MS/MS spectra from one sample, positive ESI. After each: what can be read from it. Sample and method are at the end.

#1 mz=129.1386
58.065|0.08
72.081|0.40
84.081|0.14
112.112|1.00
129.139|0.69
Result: Ion formula C7H17N2+; adduct and structure open. Likely class: Organonitrogen compounds. Possibly formed in the source. tR 0.7 min.
Peaks: 129.139: precursor | 112.112: C7H14N+ | 84.081: C5H10N+ | 72.081: C4H10N+ | 58.065: C3H8N+

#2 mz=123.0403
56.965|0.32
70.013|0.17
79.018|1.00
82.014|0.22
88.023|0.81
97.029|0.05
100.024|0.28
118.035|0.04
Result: No annotation. tR 0.8 min.

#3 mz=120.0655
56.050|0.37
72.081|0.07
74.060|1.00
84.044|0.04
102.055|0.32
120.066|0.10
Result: Likely formula C4H9NO3 ([M+H]+, ion C4H10NO3+). tR 0.9 min.
Peaks: 120.066: precursor | 102.055: C4H8NO2+ | 84.044: C4H6NO+ | 74.060: C3H8NO+ | 56.050: C3H6N+
Structure candidates for C4H9NO3 [M+H]+, most likely first: threonine, CC(O)C(N)C(=O)O: 16% | not listed: 84%

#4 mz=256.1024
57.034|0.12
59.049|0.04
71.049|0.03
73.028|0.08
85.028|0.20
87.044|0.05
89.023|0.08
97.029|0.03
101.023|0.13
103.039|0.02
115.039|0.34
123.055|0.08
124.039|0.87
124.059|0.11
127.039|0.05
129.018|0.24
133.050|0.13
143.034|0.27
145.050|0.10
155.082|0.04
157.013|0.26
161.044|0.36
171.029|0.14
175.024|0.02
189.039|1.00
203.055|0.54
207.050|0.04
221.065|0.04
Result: Ion formula C8H18NO8+; adduct and structure open. tR 1.1 min.
Peaks: 221.065: C8H13O7+ | 207.050: C7H11O7+ | 203.055: C8H11O6+ | 189.039: C7H9O6+ | 171.029: C7H7O5+ | 161.044: C6H9O5+ | 157.013: C6H5O5+ | 145.050: C6H9O4+ | 143.034: C6H7O4+ | 133.050: C5H9O4+ | 129.018: C5H5O4+ | 127.039: C6H7O3+ | 115.039: C5H7O3+ | 101.023: C4H5O3+ | 89.023: C3H5O3+ | 87.044: C4H7O2+ | 85.028: C4H5O2+ | 73.028: C3H5O2+ | 59.049: C3H7O+ | 57.034: C3H5O+

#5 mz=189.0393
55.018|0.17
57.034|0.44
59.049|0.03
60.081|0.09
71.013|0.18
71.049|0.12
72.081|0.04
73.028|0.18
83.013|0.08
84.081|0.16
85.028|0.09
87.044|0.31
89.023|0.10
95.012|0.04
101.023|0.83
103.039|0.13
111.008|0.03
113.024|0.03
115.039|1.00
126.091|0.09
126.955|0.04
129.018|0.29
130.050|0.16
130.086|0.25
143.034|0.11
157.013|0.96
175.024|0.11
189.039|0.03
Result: The ion is best explained as C7H9O6+. Possibly an in-source product of scan 4. tR 1.1 min.
Peaks: 189.039: precursor | 175.024: C6H7O6+ | 157.013: C6H5O5+ | 143.034: C6H7O4+ | 129.018: C5H5O4+ | 115.039: C5H7O3+ | 103.039: C4H7O3+ | 101.023: C4H5O3+ | 89.023: C3H5O3+ | 87.044: C4H7O2+ | 85.028: C4H5O2+ | 83.013: C4H3O2+ | 73.028: C3H5O2+ | 71.049: C4H7O+ | 71.013: C3H3O2+ | 57.034: C3H5O+ | 55.018: C3H3O+

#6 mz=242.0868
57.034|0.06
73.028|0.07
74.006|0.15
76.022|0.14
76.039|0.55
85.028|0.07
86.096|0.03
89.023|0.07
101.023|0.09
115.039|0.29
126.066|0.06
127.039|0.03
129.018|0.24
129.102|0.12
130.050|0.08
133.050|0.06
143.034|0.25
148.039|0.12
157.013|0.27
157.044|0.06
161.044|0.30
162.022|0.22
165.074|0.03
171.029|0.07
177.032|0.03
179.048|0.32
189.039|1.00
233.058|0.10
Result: Ion formula C7H16NO8+; adduct and structure open. tR 1.2 min.
Peaks: 189.039: C7H9O6+ | 171.029: C7H7O5+ | 161.044: C6H9O5+ | 157.013: C6H5O5+ | 143.034: C6H7O4+ | 133.050: C5H9O4+ | 129.018: C5H5O4+ | 115.039: C5H7O3+ | 101.023: C4H5O3+ | 89.023: C3H5O3+ | 85.028: C4H5O2+ | 73.028: C3H5O2+ | 57.034: C3H5O+

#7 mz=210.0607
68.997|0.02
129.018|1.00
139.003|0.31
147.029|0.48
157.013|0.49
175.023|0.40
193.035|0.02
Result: Citric acid, C6H8O7, [M+NH4]+, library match (level 2). SMILES O=C(O)CC(O)(CC(=O)O)C(=O)O Isomers are not excluded. tR 1.2 min.
Peaks: 193.035: C6H9O7+ | 175.023: C6H7O6+ | 157.013: C6H5O5+ | 147.029: C5H7O5+ | 129.018: C5H5O4+ | 68.997: C3HO2+

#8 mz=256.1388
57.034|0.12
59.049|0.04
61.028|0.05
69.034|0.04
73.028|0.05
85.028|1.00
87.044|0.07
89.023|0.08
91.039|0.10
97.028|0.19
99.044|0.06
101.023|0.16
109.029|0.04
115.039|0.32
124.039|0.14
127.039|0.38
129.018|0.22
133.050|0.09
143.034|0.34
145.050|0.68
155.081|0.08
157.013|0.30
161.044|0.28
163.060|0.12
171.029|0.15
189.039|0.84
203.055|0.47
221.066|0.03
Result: Ion formula C9H22NO7+; adduct and structure open. This ion alone may not settle the call. tR 1.2 min.
Peaks: 163.060: C6H11O5+ | 161.044: C6H9O5+ | 145.050: C6H9O4+ | 143.034: C6H7O4+ | 133.050: C5H9O4+ | 129.018: C5H5O4+ | 127.039: C6H7O3+ | 115.039: C5H7O3+ | 109.029: C6H5O2+ | 101.023: C4H5O3+ | 99.044: C5H7O2+ | 97.028: C5H5O2+ | 91.039: C3H7O3+ | 89.023: C3H5O3+ | 87.044: C4H7O2+ | 85.028: C4H5O2+ | 73.028: C3H5O2+ | 69.034: C4H5O+ | 61.028: C2H5O2+ | 57.034: C3H5O+

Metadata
Source: Arabidopsis thaliana
Acquired on: Q Exactive
This injection: genotype: tt4-2 mutant expressing kava SPS1
Project: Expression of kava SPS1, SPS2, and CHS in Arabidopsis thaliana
